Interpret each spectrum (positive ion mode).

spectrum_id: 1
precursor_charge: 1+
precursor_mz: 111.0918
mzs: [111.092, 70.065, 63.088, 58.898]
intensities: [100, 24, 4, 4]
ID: The ion is C6H11N2+. Eluted at 11.9 min.
Fragment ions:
- 70.065: C4H8N+ (loss of C2H3N)
- 111.092: C6H11N2+ precursor

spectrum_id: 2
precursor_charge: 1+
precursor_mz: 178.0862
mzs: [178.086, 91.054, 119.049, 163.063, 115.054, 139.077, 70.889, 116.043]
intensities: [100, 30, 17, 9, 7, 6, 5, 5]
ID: The ion is C10H12NO2+. Eluted at 11.9 min.
Fragment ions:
- 91.054: C7H7+ (loss of C3H5NO2)
- 115.054: C9H7+ (loss of CH5NO2)
- 119.049: C8H7O+ (loss of C2H5NO)
- 163.063: C9H9NO2+•
- 178.086: C10H12NO2+ precursor

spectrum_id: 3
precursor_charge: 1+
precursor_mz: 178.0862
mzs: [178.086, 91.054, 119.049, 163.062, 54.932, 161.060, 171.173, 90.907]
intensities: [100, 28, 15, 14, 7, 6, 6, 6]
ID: The ion is C10H12NO2+. Eluted at 12.0 min.
Fragment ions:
- 91.054: C7H7+ (loss of C3H5NO2)
- 119.049: C8H7O+ (loss of C2H5NO)
- 161.060: C10H9O2+ (loss of NH3)
- 163.062: C9H9NO2+•
- 178.086: C10H12NO2+ precursor

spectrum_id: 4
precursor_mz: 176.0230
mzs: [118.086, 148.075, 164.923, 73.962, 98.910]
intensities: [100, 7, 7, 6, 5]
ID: No confident match or formula. Eluted at 12.0 min.

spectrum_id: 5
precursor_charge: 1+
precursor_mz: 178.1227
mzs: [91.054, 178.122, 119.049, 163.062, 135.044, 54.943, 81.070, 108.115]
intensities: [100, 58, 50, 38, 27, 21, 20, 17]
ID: The ion is C11H16NO+. Eluted at 12.0 min.
Fragment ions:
- 81.070: C6H9+ (loss of C5H7NO)
- 91.054: C7H7+ (loss of C4H9NO)
- 119.049: C8H7O+ (loss of C3H9N)
- 178.122: C11H16NO+ precursor

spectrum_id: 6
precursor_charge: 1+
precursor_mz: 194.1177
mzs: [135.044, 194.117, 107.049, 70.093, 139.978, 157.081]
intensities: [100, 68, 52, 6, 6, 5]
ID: The ion is C11H16NO2+. Eluted at 12.1 min.
Fragment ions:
- 107.049: C7H7O+ (loss of C4H9NO)
- 135.044: C8H7O2+ (loss of C3H9N)
- 194.117: C11H16NO2+ precursor

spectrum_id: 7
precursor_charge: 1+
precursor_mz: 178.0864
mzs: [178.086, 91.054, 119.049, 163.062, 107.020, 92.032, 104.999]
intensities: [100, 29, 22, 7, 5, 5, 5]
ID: The ion is C10H12NO2+. Eluted at 12.1 min.
Fragment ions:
- 91.054: C7H7+ (loss of C3H5NO2)
- 119.049: C8H7O+ (loss of C2H5NO)
- 163.062: C9H9NO2+•
- 178.086: C10H12NO2+ precursor

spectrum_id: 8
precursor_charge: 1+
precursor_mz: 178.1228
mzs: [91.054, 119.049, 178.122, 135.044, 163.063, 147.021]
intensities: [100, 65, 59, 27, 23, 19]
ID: The ion is C11H16NO+. Eluted at 12.1 min.
Fragment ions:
- 91.054: C7H7+ (loss of C4H9NO)
- 119.049: C8H7O+ (loss of C3H9N)
- 178.122: C11H16NO+ precursor

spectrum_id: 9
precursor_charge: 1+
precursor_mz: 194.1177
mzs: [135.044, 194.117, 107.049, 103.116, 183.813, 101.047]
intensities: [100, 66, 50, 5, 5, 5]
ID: The ion is C11H16NO2+. Eluted at 12.1 min.
Fragment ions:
- 107.049: C7H7O+ (loss of C4H9NO)
- 135.044: C8H7O2+ (loss of C3H9N)
- 194.117: C11H16NO2+ precursor

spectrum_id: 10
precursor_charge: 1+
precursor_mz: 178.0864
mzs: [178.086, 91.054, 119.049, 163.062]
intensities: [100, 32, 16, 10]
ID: The ion is C10H12NO2+. Eluted at 12.1 min.
Possible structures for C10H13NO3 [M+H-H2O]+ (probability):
- 26% N-Acetyldopamine, CC(=O)NCCc1ccc(O)c(O)c1
- 74% other
Fragment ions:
- 91.054: C7H7+ (loss of C3H5NO2)
- 119.049: C8H7O+ (loss of C2H5NO)
- 163.062: C9H9NO2+•
- 178.086: C10H12NO2+ precursor

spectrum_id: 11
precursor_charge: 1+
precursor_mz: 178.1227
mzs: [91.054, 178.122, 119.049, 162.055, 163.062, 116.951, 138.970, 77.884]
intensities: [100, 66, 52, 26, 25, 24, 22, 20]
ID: The ion is C11H16NO+. Eluted at 12.2 min.
Fragment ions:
- 91.054: C7H7+ (loss of C4H9NO)
- 119.049: C8H7O+ (loss of C3H9N)
- 178.122: C11H16NO+ precursor

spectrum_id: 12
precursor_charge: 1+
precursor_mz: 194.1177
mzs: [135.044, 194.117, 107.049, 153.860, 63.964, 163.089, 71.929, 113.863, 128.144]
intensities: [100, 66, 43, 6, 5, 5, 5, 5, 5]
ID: The ion is C11H16NO2+. Eluted at 12.2 min.
Fragment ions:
- 107.049: C7H7O+ (loss of C4H9NO)
- 135.044: C8H7O2+ (loss of C3H9N)
- 194.117: C11H16NO2+ precursor

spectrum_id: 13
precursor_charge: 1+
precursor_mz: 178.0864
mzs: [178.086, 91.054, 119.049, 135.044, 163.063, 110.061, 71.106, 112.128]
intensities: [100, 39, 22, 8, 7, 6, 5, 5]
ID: The ion is C10H12NO2+. Eluted at 12.2 min.
Fragment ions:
- 91.054: C7H7+ (loss of C3H5NO2)
- 119.049: C8H7O+ (loss of C2H5NO)
- 135.044: C8H7O2+ (loss of C2H5N)
- 163.063: C9H9NO2+•
- 178.086: C10H12NO2+ precursor

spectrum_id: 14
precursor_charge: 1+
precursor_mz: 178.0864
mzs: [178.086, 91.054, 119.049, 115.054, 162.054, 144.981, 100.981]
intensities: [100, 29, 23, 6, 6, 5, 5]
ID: The ion is C10H12NO2+. Eluted at 12.3 min.
Fragment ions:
- 91.054: C7H7+ (loss of C3H5NO2)
- 115.054: C9H7+ (loss of CH5NO2)
- 119.049: C8H7O+ (loss of C2H5NO)
- 162.054: C9H8NO2+ (loss of CH4)
- 178.086: C10H12NO2+ precursor

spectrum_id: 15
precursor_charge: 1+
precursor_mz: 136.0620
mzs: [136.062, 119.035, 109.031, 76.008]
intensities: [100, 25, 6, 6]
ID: The ion is C5H6N5+. Eluted at 12.4 min.
Fragment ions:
- 119.035: C5H3N4+ (loss of NH3)
- 136.062: C5H6N5+ precursor

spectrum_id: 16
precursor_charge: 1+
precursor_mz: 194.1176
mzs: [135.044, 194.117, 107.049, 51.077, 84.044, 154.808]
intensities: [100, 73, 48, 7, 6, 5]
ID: The ion is C11H16NO2+. Eluted at 12.4 min.
Fragment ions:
- 84.044: C4H6NO+ (loss of C7H10O)
- 107.049: C7H7O+ (loss of C4H9NO)
- 135.044: C8H7O2+ (loss of C3H9N)
- 194.117: C11H16NO2+ precursor

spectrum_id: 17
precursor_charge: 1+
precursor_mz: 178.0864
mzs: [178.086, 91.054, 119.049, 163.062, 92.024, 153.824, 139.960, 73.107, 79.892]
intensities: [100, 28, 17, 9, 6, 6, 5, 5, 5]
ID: The ion is C10H12NO2+. Eluted at 12.4 min.
Fragment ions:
- 91.054: C7H7+ (loss of C3H5NO2)
- 119.049: C8H7O+ (loss of C2H5NO)
- 163.062: C9H9NO2+•
- 178.086: C10H12NO2+ precursor

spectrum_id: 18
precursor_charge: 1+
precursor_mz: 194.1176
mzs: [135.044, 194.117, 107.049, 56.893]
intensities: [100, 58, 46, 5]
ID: The ion is C11H16NO2+. Eluted at 12.5 min.
Fragment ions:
- 107.049: C7H7O+ (loss of C4H9NO)
- 135.044: C8H7O2+ (loss of C3H9N)
- 194.117: C11H16NO2+ precursor

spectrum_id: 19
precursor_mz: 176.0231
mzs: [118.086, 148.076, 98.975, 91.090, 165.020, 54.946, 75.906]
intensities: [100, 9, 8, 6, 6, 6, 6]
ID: Not annotated. Eluted at 12.5 min.

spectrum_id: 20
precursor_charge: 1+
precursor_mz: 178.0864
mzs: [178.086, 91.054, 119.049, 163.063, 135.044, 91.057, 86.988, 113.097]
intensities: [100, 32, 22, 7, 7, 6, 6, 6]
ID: The ion is C10H12NO2+. Eluted at 12.5 min.
Fragment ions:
- 91.054: C7H7+ (loss of C3H5NO2)
- 119.049: C8H7O+ (loss of C2H5NO)
- 135.044: C8H7O2+ (loss of C2H5N)
- 163.063: C9H9NO2+•
- 178.086: C10H12NO2+ precursor

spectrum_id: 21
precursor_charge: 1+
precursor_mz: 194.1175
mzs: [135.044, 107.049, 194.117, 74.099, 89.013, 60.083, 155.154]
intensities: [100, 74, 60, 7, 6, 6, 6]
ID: The ion is C11H16NO2+. Eluted at 12.7 min.
Possible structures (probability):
- 14% (4-carboxyphenyl)methyl-trimethylazanium, C[N+](C)(C)Cc1ccc(C(=O)O)cc1 as [M]+
- 3% 2-phenyl-2-(trimethylazaniumyl)acetate, C[N+](C)(C)C(C(=O)[O-])c1ccccc1 as [M+H]+
- 3% C[N+](C)(C)CC(=O)c1ccc(O)cc1 as [M]+ (in silico)
- 80% other
Fragment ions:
- 107.049: C7H7O+ (loss of C4H9NO)
- 135.044: C8H7O2+ (loss of C3H9N)
- 194.117: C11H16NO2+ precursor

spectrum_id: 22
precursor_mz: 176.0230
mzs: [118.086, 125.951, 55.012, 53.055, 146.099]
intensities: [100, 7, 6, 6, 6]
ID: No annotation. Eluted at 12.7 min.

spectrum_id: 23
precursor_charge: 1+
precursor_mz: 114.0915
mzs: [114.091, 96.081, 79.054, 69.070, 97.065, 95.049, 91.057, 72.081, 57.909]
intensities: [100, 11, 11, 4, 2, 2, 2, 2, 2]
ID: The ion is C6H12NO+. Eluted at 12.7 min.
Fragment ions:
- 69.070: C5H9+ (loss of CH3NO)
- 72.081: C4H10N+ (loss of C2H2O)
- 79.054: C6H7+ (loss of H2O + NH3)
- 96.081: C6H10N+ (loss of H2O)
- 97.065: C6H9O+ (loss of NH3)
- 114.091: C6H12NO+ precursor

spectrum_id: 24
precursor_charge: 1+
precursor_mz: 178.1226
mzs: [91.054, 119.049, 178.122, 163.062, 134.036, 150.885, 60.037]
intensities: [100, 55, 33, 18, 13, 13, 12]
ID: The ion is C11H16NO+. Eluted at 12.7 min.
Fragment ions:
- 91.054: C7H7+ (loss of C4H9NO)
- 119.049: C8H7O+ (loss of C3H9N)
- 178.122: C11H16NO+ precursor

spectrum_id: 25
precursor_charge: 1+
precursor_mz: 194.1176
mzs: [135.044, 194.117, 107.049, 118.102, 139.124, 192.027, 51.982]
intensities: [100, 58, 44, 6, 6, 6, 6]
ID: The ion is C11H16NO2+. Eluted at 12.8 min.
Fragment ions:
- 107.049: C7H7O+ (loss of C4H9NO)
- 135.044: C8H7O2+ (loss of C3H9N)
- 194.117: C11H16NO2+ precursor

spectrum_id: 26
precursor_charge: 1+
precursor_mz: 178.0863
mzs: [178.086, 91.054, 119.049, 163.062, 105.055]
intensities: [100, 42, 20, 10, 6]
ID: C10H12NO2+; most likely C10H11NO2 as [M+H]+. No structure assigned. Eluted at 12.8 min.
Fragment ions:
- 91.054: C7H7+ (loss of C3H5NO2)
- 119.049: C8H7O+ (loss of C2H5NO)
- 163.062: C9H9NO2+•
- 178.086: C10H12NO2+ precursor

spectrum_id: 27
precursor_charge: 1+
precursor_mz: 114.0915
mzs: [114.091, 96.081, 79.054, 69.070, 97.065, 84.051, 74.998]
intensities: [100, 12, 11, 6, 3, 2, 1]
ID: The ion is C6H12NO+. Eluted at 12.8 min.
Fragment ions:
- 69.070: C5H9+ (loss of CH3NO)
- 79.054: C6H7+ (loss of H2O + NH3)
- 96.081: C6H10N+ (loss of H2O)
- 97.065: C6H9O+ (loss of NH3)
- 114.091: C6H12NO+ precursor

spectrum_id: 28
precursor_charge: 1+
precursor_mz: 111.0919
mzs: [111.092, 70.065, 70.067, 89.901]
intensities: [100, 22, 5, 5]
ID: The ion is C6H11N2+. Eluted at 12.8 min.
Fragment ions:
- 70.065: C4H8N+ (loss of C2H3N)
- 111.092: C6H11N2+ precursor

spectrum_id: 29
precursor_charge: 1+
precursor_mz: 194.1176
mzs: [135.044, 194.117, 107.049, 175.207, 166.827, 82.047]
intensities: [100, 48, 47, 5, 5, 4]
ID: The ion is C11H16NO2+. Eluted at 12.8 min.
Fragment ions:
- 107.049: C7H7O+ (loss of C4H9NO)
- 135.044: C8H7O2+ (loss of C3H9N)
- 194.117: C11H16NO2+ precursor

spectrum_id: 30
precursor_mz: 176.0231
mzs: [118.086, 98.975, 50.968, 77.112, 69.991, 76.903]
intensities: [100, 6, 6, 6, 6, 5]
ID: Unknown. Eluted at 12.8 min.

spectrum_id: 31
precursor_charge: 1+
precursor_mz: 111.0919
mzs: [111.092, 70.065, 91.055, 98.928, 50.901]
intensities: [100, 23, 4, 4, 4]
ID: The ion is C6H11N2+. Eluted at 12.9 min.
Fragment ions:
- 70.065: C4H8N+ (loss of C2H3N)
- 111.092: C6H11N2+ precursor

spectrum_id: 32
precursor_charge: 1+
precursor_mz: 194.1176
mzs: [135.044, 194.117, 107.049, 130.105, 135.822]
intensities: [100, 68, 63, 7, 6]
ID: The ion is C11H16NO2+. Eluted at 12.9 min.
Fragment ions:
- 107.049: C7H7O+ (loss of C4H9NO)
- 135.044: C8H7O2+ (loss of C3H9N)
- 194.117: C11H16NO2+ precursor

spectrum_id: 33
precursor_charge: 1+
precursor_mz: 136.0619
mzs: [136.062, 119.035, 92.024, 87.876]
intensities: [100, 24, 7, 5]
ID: The ion is C5H6N5+. Eluted at 12.9 min.
Fragment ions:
- 92.024: C4H2N3+ (loss of CH4N2)
- 119.035: C5H3N4+ (loss of NH3)
- 136.062: C5H6N5+ precursor

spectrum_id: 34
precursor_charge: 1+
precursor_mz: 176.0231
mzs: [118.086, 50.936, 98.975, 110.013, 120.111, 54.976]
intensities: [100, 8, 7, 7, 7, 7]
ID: No annotation. Eluted at 12.9 min.

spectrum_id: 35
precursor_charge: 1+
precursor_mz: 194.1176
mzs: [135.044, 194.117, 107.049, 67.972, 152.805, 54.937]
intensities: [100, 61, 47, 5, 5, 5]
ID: The ion is C11H16NO2+. Eluted at 13.0 min.
Fragment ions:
- 107.049: C7H7O+ (loss of C4H9NO)
- 135.044: C8H7O2+ (loss of C3H9N)
- 194.117: C11H16NO2+ precursor

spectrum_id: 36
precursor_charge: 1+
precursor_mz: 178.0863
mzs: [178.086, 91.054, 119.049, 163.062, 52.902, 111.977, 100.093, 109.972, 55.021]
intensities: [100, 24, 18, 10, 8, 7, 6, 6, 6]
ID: C10H12NO2+; most likely C10H11NO2 as [M+H]+. No structure assigned. Eluted at 13.0 min.
Possible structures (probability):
- 19% N-Acetyldopamine, CC(=O)NCCc1ccc(O)c(O)c1 as [M+H-H2O]+
- 4% Cc1ccccc1C(=O)CC(N)=O as [M+H]+
- 77% other
Fragment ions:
- 91.054: C7H7+ (loss of C3H5NO2)
- 119.049: C8H7O+ (loss of C2H5NO)
- 163.062: C9H9NO2+•
- 178.086: C10H12NO2+ precursor

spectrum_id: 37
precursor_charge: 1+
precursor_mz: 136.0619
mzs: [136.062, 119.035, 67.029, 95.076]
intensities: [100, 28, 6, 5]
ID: The ion is C5H6N5+. Eluted at 13.1 min.
Fragment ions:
- 67.029: C3H3N2+ (loss of C2H3N3)
- 119.035: C5H3N4+ (loss of NH3)
- 136.062: C5H6N5+ precursor

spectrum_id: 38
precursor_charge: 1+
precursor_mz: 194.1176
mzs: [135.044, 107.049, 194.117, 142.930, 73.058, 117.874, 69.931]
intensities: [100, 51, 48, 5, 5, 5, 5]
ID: The ion is C11H16NO2+. Eluted at 13.1 min.
Fragment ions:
- 107.049: C7H7O+ (loss of C4H9NO)
- 135.044: C8H7O2+ (loss of C3H9N)
- 194.117: C11H16NO2+ precursor

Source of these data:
Mass spectrometer: Thermo Fusion
Sample metadata: material: metabolite standards; method: positive ion mode; run type: standard
Data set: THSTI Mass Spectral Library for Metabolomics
